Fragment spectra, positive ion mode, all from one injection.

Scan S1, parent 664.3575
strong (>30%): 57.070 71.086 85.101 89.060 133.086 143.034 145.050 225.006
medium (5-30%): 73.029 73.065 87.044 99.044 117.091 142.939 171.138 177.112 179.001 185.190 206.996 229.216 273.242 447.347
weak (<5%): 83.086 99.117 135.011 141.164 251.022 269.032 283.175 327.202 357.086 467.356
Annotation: C28H58NO14S+; most likely C28H54O14S as [M+NH4]+. No structure assigned. Eluted at 5.4 min.
Annotated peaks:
  m/z 57.070 C4H9+
  m/z 71.086 C5H11+
  m/z 73.029 C3H5O2+
  m/z 73.065 C4H9O+
  m/z 83.086 C6H11+
  m/z 85.101 C6H13+
  m/z 87.044 C4H7O2+
  m/z 89.060 C4H9O2+
  m/z 99.044 C5H7O2+
  m/z 99.117 C7H15+
  m/z 117.091 C6H13O2+
  m/z 135.011 C4H7O3S+
  m/z 141.164 C10H21+
  m/z 143.034 C6H7O4+
  m/z 145.050 C6H9O4+
  m/z 171.138 C10H19O2+
  m/z 177.112 C8H17O4+
  m/z 179.001 C5H7O5S+
  m/z 185.190 C12H25O+
  m/z 206.996 C6H7O6S+
  m/z 225.006 C6H9O7S+
  m/z 229.216 C14H29O2+
  m/z 251.022 C8H11O7S+
  m/z 273.242 C16H33O3+
  m/z 327.202 C14H31O8+
Structure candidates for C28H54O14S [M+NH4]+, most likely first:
  CCCCCCCCCCOCCOCCOCCOCCOCCOCCOCCOC(=O)CC(C(=O)O)S(=O)(=O)O (in silico): 0.05
  CCCCCCCCCCOCCOCCOCCOCCOCCOCCOCCOC(=O)C(CC(=O)O)S(=O)(=O)O (in silico): 0.05
  something else: 0.90

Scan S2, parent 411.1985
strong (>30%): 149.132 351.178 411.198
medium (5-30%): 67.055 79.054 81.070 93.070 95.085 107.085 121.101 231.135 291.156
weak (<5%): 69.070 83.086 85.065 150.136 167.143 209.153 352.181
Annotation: C19H32NaO8+; most likely C19H32O8 as [M+Na]+. No structure assigned. Eluted at 5.4 min.
Annotated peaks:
  m/z 67.055 C5H7+
  m/z 69.070 C5H9+
  m/z 79.054 C6H7+
  m/z 81.070 C6H9+
  m/z 83.086 C6H11+
  m/z 85.065 C5H9O+
  m/z 93.070 C7H9+
  m/z 95.085 C7H11+
  m/z 107.085 C8H11+
  m/z 149.132 C11H17+
  m/z 209.153 C13H21O2+
  m/z 231.135 C13H20NaO2+ (C6H12O6 lost)
  m/z 291.156 C15H24NaO4+ (C4H8O4 lost)
  m/z 351.178 C17H28NaO6+ (C2H4O2 lost)
  m/z 411.198 precursor

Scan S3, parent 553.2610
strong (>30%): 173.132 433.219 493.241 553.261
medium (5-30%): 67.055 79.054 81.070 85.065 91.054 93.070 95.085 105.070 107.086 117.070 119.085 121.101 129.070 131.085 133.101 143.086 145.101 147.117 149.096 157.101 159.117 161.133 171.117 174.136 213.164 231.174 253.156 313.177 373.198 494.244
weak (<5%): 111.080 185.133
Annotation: C26H42NaO11+; most likely C26H42O11 as [M+Na]+. No structure assigned. Eluted at 5.4 min.
Annotated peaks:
  m/z 67.055 C5H7+
  m/z 79.054 C6H7+
  m/z 81.070 C6H9+
  m/z 85.065 C5H9O+
  m/z 91.054 C7H7+
  m/z 93.070 C7H9+
  m/z 95.085 C7H11+
  m/z 105.070 C8H9+
  m/z 107.086 C8H11+
  m/z 111.080 C7H11O+
  m/z 117.070 C9H9+
  m/z 119.085 C9H11+
  m/z 129.070 C10H9+
  m/z 131.085 C10H11+
  m/z 143.086 C11H11+
  m/z 145.101 C11H13+
  m/z 147.117 C11H15+
  m/z 149.096 C10H13O+
  m/z 157.101 C12H13+
  m/z 159.117 C12H15+
  m/z 161.133 C12H17+
  m/z 171.117 C13H15+
  m/z 173.132 C13H17+
  m/z 185.133 C14H17+
  m/z 213.164 C16H21+
  m/z 231.174 C16H23O+
  m/z 253.156 C16H22NaO+
  m/z 313.177 C18H26NaO3+
  m/z 373.198 C20H30NaO5+ (C6H12O6 lost)
  m/z 433.219 C22H34NaO7+ (C4H8O4 lost)
  m/z 493.241 C24H38NaO9+ (C2H4O2 lost)
  m/z 553.261 precursor

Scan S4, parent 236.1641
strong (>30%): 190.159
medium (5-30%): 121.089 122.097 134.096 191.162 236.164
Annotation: C14H22NO2+; most likely C14H21NO2 as [M+H]+. No structure assigned. Likely class: Carboxylic acids and derivatives. Eluted at 5.4 min.
Annotated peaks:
  m/z 122.097 C8H12N+ (C6H10O2 lost)
  m/z 134.096 C9H12N+ (C5H10O2 lost)
  m/z 190.159 C13H20N+ (CH2O2 lost)
  m/z 236.164 precursor
Structure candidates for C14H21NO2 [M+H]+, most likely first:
  2-(2,6-dimethylanilino)-4-methylpentanoic acid, Cc1cccc(C)c1NC(CC(C)C)C(=O)O: 0.11
  2-(3,5-dimethylanilino)-4-methylpentanoic acid, Cc1cc(C)cc(NC(CC(C)C)C(=O)O)c1: 0.06
  something else: 0.83

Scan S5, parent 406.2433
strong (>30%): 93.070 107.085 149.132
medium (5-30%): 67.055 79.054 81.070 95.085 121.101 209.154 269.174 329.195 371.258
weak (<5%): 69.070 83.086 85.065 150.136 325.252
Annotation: C19H36NO8+; most likely C19H32O8 as [M+NH4]+. No structure assigned. Eluted at 5.5 min.
Annotated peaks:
  m/z 67.055 C5H7+
  m/z 79.054 C6H7+
  m/z 81.070 C6H9+
  m/z 83.086 C6H11+
  m/z 85.065 C5H9O+
  m/z 93.070 C7H9+
  m/z 95.085 C7H11+
  m/z 107.085 C8H11+
  m/z 149.132 C11H17+
  m/z 209.154 C13H21O2+ (C6H15NO6 lost)
  m/z 269.174 C15H25O4+ (C4H11NO4 lost)
  m/z 329.195 C17H29O6+ (C2H7NO2 lost)

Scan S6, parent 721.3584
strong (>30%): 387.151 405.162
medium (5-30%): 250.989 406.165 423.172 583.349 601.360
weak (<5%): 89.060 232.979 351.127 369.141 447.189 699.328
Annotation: Not annotated. Eluted at 5.5 min.

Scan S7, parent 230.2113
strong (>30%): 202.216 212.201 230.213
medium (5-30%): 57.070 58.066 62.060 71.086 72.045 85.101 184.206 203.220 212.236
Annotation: C13H28NO2+; most likely C13H27NO2 as [M+H]+. No structure assigned. Eluted at 5.5 min.
Annotated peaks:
  m/z 57.070 C4H9+ (C9H19NO2 lost)
  m/z 58.066 C3H8N+ (C10H20O2 lost)
  m/z 62.060 C2H8NO+ (C11H20O lost)
  m/z 71.086 C5H11+ (C8H17NO2 lost)
  m/z 72.045 C3H6NO+ (C10H22O lost)
  m/z 85.101 C6H13+ (C7H15NO2 lost)
  m/z 184.206 C12H26N+ (CH2O2 lost)
  m/z 202.216 C12H28NO+ (CO lost)
  m/z 212.201 C13H26NO+ (H2O lost)
  m/z 230.213 precursor

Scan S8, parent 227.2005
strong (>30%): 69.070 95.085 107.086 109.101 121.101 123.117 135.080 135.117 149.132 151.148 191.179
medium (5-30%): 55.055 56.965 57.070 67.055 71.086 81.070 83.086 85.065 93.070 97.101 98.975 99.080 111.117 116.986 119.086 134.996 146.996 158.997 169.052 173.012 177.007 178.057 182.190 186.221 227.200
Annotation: C14H27O2+; most likely C14H26O2 as [M+H]+. No structure assigned. Eluted at 5.5 min.
Annotated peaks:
  m/z 55.055 C4H7+ (C10H20O2 lost)
  m/z 57.070 C4H9+ (C10H18O2 lost)
  m/z 67.055 C5H7+ (C9H20O2 lost)
  m/z 69.070 C5H9+ (C9H18O2 lost)
  m/z 71.086 C5H11+ (C9H16O2 lost)
  m/z 81.070 C6H9+ (C8H18O2 lost)
  m/z 83.086 C6H11+ (C8H16O2 lost)
  m/z 85.065 C5H9O+ (C9H18O lost)
  m/z 93.070 C7H9+ (C7H18O2 lost)
  m/z 95.085 C7H11+ (C7H16O2 lost)
  m/z 97.101 C7H13+ (C7H14O2 lost)
  m/z 99.080 C6H11O+ (C8H16O lost)
  m/z 107.086 C8H11+ (C6H16O2 lost)
  m/z 109.101 C8H13+ (C6H14O2 lost)
  m/z 111.117 C8H15+ (C6H12O2 lost)
  m/z 119.086 C9H11+ (C5H16O2 lost)
  m/z 123.117 C9H15+ (C5H12O2 lost)
  m/z 149.132 C11H17+ (C3H10O2 lost)
  m/z 151.148 C11H19+ (C3H8O2 lost)
  m/z 191.179 C14H23+ (2 H2O lost)
  m/z 227.200 precursor

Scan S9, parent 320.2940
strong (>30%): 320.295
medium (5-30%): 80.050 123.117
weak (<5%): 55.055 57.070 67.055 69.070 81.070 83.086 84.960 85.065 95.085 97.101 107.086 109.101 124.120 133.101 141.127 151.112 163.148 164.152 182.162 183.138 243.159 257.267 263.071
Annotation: The ion is C21H38NO+. Eluted at 5.5 min.
Annotated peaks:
  m/z 55.055 C4H7+
  m/z 57.070 C4H9+
  m/z 67.055 C5H7+
  m/z 69.070 C5H9+
  m/z 80.050 C5H6N+
  m/z 81.070 C6H9+
  m/z 83.086 C6H11+
  m/z 85.065 C5H9O+
  m/z 95.085 C7H11+
  m/z 97.101 C7H13+
  m/z 107.086 C8H11+
  m/z 109.101 C8H13+
  m/z 123.117 C9H15+ (C12H23NO lost)
  m/z 141.127 C9H17O+ (C12H21N lost)
  m/z 151.112 C10H15O+ (C11H23N lost)
  m/z 320.295 precursor
Structure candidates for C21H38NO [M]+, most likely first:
  16-pyridin-1-ium-1-ylhexadecan-1-ol, OCCCCCCCCCCCCCCCC[n+]1ccccc1: 0.10
  something else: 0.90

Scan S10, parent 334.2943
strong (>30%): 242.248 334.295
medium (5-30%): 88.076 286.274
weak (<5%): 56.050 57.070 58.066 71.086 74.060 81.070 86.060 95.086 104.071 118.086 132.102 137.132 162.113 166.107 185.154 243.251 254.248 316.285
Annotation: The ion is C18H40NO4+. Likely class: Organonitrogen compounds. Eluted at 5.5 min.
Annotated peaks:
  m/z 56.050 C3H6N+
  m/z 57.070 C4H9+
  m/z 58.066 C3H8N+
  m/z 74.060 C3H8NO+
  m/z 81.070 C6H9+
  m/z 86.060 C4H8NO+
  m/z 88.076 C4H10NO+
  m/z 95.086 C7H11+
  m/z 104.071 C4H10NO2+
  m/z 132.102 C6H14NO2+
  m/z 137.132 C10H17+ (C8H23NO4 lost)
  m/z 162.113 C7H16NO3+ (C11H24O lost)
  m/z 166.107 C6H16NO4+ (C12H24 lost)
  m/z 242.248 C15H32NO+ (C3H8O3 lost)
  m/z 286.274 C17H36NO2+ (CH4O2 lost)
  m/z 316.285 C18H38NO3+ (H2O lost)
  m/z 334.295 precursor

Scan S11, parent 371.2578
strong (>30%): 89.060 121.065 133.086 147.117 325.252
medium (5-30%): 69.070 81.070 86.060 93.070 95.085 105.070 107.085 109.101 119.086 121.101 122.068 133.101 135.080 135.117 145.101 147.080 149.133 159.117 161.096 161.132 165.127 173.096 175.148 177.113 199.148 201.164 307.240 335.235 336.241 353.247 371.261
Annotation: The ion is C24H35O3+. Eluted at 5.5 min.
Annotated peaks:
  m/z 69.070 C5H9+
  m/z 81.070 C6H9+
  m/z 93.070 C7H9+
  m/z 95.085 C7H11+
  m/z 105.070 C8H9+
  m/z 107.085 C8H11+
  m/z 109.101 C8H13+
  m/z 119.086 C9H11+
  m/z 121.065 C8H9O+
  m/z 135.080 C9H11O+
  m/z 135.117 C10H15+
  m/z 145.101 C11H13+
  m/z 147.080 C10H11O+
  m/z 147.117 C11H15+
  m/z 149.133 C11H17+
  m/z 159.117 C12H15+
  m/z 161.096 C11H13O+
  m/z 161.132 C12H17+
  m/z 165.127 C11H17O+
  m/z 173.096 C12H13O+ (C12H22O2 lost)
  m/z 175.148 C13H19+ (C11H16O3 lost)
  m/z 199.148 C15H19+ (C9H16O3 lost)
  m/z 201.164 C15H21+ (C9H14O3 lost)
  m/z 325.252 C23H33O+ (CH2O2 lost)
  m/z 335.235 C24H31O+ (2 H2O lost)
  m/z 353.247 C24H33O2+ (H2O lost)
  m/z 371.261 precursor
Structure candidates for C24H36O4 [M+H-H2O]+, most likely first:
  3,12-Diketocholanic acid, CC(CCC(=O)O)C1CCC2C3CCC4CC(=O)CCC4(C)C3CC(=O)C12C: 0.26
  something else: 0.74

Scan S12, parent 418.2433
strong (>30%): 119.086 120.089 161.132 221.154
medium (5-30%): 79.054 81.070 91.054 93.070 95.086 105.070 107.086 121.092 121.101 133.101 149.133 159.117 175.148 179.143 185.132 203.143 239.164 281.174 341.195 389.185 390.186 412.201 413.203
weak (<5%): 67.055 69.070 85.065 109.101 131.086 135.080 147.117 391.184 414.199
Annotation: C20H36NO8+; most likely C20H32O8 as [M+NH4]+. No structure assigned. Eluted at 5.5 min.
Annotated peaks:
  m/z 69.070 C5H9+
  m/z 79.054 C6H7+
  m/z 81.070 C6H9+
  m/z 91.054 C7H7+
  m/z 93.070 C7H9+
  m/z 95.086 C7H11+
  m/z 105.070 C8H9+
  m/z 107.086 C8H11+
  m/z 119.086 C9H11+
  m/z 135.080 C9H11O+
  m/z 149.133 C11H17+
  m/z 159.117 C12H15+
  m/z 161.132 C12H17+
  m/z 175.148 C13H19+
  m/z 179.143 C12H19O+
  m/z 185.132 C14H17+
  m/z 203.143 C14H19O+
  m/z 221.154 C14H21O2+ (C6H15NO6 lost)
  m/z 239.164 C14H23O3+ (C6H13NO5 lost)
  m/z 281.174 C16H25O4+ (C4H11NO4 lost)
  m/z 341.195 C18H29O6+ (C2H7NO2 lost)

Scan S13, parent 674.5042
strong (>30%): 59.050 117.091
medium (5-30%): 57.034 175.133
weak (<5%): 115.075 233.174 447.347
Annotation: [M+NH4]+ of C33H68O12: PPG (11), CC(O)COC(C)COC(C)COC(C)COC(C)COC(C)COC(C)COC(C)COC(C)COC(C)COC(C)CO. Likely class: Organooxygen compounds. Eluted at 5.5 min.
Annotated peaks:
  m/z 57.034 C3H5O+
  m/z 59.050 C3H7O+
  m/z 115.075 C6H11O2+
  m/z 117.091 C6H13O2+
  m/z 175.133 C9H19O3+
  m/z 233.174 C12H25O4+
Structure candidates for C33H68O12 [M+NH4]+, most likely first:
  PPG (11), CC(O)COC(C)COC(C)COC(C)COC(C)COC(C)COC(C)COC(C)COC(C)COC(C)COC(C)CO: 0.94
  something else: 0.06

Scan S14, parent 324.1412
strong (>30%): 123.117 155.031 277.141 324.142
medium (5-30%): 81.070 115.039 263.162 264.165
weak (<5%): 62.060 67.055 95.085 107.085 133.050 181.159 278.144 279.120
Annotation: C14H23NNaO6+; most likely C14H23NO6 as [M+Na]+. No structure assigned. Likely class: Fatty Acyls. Eluted at 5.5 min.
Annotated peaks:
  m/z 81.070 C6H9+
  m/z 95.085 C7H11+
  m/z 115.039 C5H7O3+
  m/z 123.117 C9H15+
  m/z 155.031 C5H8NaO4+ (C9H15NO2 lost)
  m/z 181.159 C12H21O+ (C2H2NNaO5 lost)
  m/z 279.120 C13H20NaO5+ (CH3NO lost)
  m/z 324.142 precursor

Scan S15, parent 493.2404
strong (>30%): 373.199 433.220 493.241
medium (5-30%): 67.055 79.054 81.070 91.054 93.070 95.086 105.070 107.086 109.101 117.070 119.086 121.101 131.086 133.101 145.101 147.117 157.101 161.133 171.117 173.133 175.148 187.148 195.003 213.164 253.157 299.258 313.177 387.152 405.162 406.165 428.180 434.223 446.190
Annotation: C24H38NaO9+; most likely C24H38O9 as [M+Na]+. No structure assigned. Eluted at 5.5 min.
Annotated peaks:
  m/z 67.055 C5H7+
  m/z 79.054 C6H7+
  m/z 81.070 C6H9+
  m/z 91.054 C7H7+
  m/z 93.070 C7H9+
  m/z 95.086 C7H11+
  m/z 105.070 C8H9+
  m/z 107.086 C8H11+
  m/z 109.101 C8H13+
  m/z 117.070 C9H9+
  m/z 119.086 C9H11+
  m/z 131.086 C10H11+
  m/z 145.101 C11H13+
  m/z 147.117 C11H15+
  m/z 157.101 C12H13+
  m/z 161.133 C12H17+
  m/z 171.117 C13H15+
  m/z 173.133 C13H17+
  m/z 175.148 C13H19+
  m/z 187.148 C14H19+
  m/z 213.164 C16H21+
  m/z 253.157 C16H22NaO+
  m/z 299.258 C18H35O3+ (C6H3NaO6 lost)
  m/z 313.177 C18H26NaO3+ (C6H12O6 lost)
  m/z 373.199 C20H30NaO5+ (C4H8O4 lost)
  m/z 433.220 C22H34NaO7+ (C2H4O2 lost)
  m/z 493.241 precursor

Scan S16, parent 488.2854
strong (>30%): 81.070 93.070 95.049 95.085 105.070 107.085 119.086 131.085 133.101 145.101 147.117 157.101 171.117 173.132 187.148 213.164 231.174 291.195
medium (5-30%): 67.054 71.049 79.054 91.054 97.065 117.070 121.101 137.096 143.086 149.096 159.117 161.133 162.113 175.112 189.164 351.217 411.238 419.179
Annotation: The ion is C24H42NO9+. Eluted at 5.5 min.
Annotated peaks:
  m/z 67.054 C5H7+
  m/z 71.049 C4H7O+
  m/z 79.054 C6H7+
  m/z 81.070 C6H9+
  m/z 91.054 C7H7+
  m/z 93.070 C7H9+
  m/z 95.049 C6H7O+
  m/z 95.085 C7H11+
  m/z 97.065 C6H9O+
  m/z 105.070 C8H9+
  m/z 107.085 C8H11+
  m/z 117.070 C9H9+
  m/z 119.086 C9H11+
  m/z 131.085 C10H11+
  m/z 137.096 C9H13O+
  m/z 143.086 C11H11+
  m/z 145.101 C11H13+
  m/z 147.117 C11H15+
  m/z 149.096 C10H13O+
  m/z 157.101 C12H13+
  m/z 159.117 C12H15+
  m/z 161.133 C12H17+
  m/z 162.113 C7H16NO3+
  m/z 171.117 C13H15+
  m/z 173.132 C13H17+
  m/z 175.112 C12H15O+
  m/z 187.148 C14H19+
  m/z 189.164 C14H21+
  m/z 213.164 C16H21+
  m/z 231.174 C16H23O+
  m/z 291.195 C18H27O3+ (C6H15NO6 lost)
  m/z 351.217 C20H31O5+ (C4H11NO4 lost)
  m/z 411.238 C22H35O7+ (C2H7NO2 lost)

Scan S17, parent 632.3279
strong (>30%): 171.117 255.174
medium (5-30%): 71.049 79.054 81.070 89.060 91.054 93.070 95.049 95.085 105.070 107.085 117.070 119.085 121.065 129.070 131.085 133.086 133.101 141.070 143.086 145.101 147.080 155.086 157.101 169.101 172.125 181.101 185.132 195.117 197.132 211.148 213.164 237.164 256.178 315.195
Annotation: C30H50NO13+; most likely C30H46O13 as [M+NH4]+. No structure assigned. Eluted at 5.5 min.
Annotated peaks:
  m/z 71.049 C4H7O+
  m/z 79.054 C6H7+
  m/z 81.070 C6H9+
  m/z 89.060 C4H9O2+
  m/z 91.054 C7H7+
  m/z 93.070 C7H9+
  m/z 95.049 C6H7O+
  m/z 95.085 C7H11+
  m/z 105.070 C8H9+
  m/z 107.085 C8H11+
  m/z 117.070 C9H9+
  m/z 119.085 C9H11+
  m/z 121.065 C8H9O+
  m/z 129.070 C10H9+
  m/z 131.085 C10H11+
  m/z 141.070 C11H9+
  m/z 143.086 C11H11+
  m/z 145.101 C11H13+
  m/z 147.080 C10H11O+
  m/z 155.086 C12H11+
  m/z 157.101 C12H13+
  m/z 169.101 C13H13+
  m/z 171.117 C13H15+
  m/z 181.101 C14H13+
  m/z 185.132 C14H17+
  m/z 195.117 C15H15+
  m/z 197.132 C15H17+
  m/z 211.148 C16H19+
  m/z 213.164 C16H21+
  m/z 237.164 C18H21+
  m/z 255.174 C18H23O+
  m/z 315.195 C20H27O3+

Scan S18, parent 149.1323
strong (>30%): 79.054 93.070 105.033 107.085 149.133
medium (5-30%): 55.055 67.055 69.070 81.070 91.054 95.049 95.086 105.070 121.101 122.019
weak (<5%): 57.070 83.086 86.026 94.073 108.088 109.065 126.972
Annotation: The ion is C11H17+. Possibly formed in the source. Eluted at 5.5 min.
Annotated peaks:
  m/z 55.055 C4H7+ (C7H10 lost)
  m/z 67.055 C5H7+ (C6H10 lost)
  m/z 69.070 C5H9+ (C6H8 lost)
  m/z 79.054 C6H7+ (C5H10 lost)
  m/z 81.070 C6H9+ (C5H8 lost)
  m/z 91.054 C7H7+ (C4H10 lost)
  m/z 93.070 C7H9+ (C4H8 lost)
  m/z 95.086 C7H11+ (C4H6 lost)
  m/z 105.070 C8H9+ (C3H8 lost)
  m/z 107.085 C8H11+ (C3H6 lost)
  m/z 149.133 precursor

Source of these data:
Sample origin: Homo sapiens
Acquired on: Q Exactive
Study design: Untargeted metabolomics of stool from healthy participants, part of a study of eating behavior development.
Sample: method: C18 RP-UHPLC, Q Exactive, positive mode; material: stool; clinical group: healthy; extract: ethanol-water (9:1)
Data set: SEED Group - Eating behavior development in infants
Tags: Metabolomics
